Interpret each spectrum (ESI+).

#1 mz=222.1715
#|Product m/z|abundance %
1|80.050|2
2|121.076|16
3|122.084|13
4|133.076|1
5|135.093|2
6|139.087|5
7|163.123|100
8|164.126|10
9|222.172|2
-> Fragments: 163.123 C10H15N2+, 121.076 C7H9N2+. Likely formula C11H19N5 ([M+H]+, ion C11H20N5+). (p = 0.99). It comes off at 3.2 min.

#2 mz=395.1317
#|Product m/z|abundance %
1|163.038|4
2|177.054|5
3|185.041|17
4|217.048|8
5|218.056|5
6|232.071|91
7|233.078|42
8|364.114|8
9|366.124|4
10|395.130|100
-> Losses: C6H10O5 (an anhydrohexose) to 233.078. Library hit: Syringin; C17H24O9; [M+Na]+; OC1C(O)C(CO)OC(Oc2c(OC)cc(C=CCO)cc2OC)C1O. No standard was run, so an isomer is possible. It comes off at 3.3 min.

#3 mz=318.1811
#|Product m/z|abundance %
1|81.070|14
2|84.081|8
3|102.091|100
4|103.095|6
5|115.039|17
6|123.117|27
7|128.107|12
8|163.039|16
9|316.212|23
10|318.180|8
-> Ion formula probably C17H24N3O3+. Another ion of the same compound would help confirm this. (p = 0.71). It comes off at 3.3 min.

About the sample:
Source given for the study: food metagenome
Instrument: maXis
Preparation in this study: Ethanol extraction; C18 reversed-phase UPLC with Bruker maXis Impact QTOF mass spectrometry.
This injection: extract: ethanol; material: food; method: C18 RP-UPLC, Bruker maXis Impact QTOF
Title: ONR - Human Diet - QTOF
Accession: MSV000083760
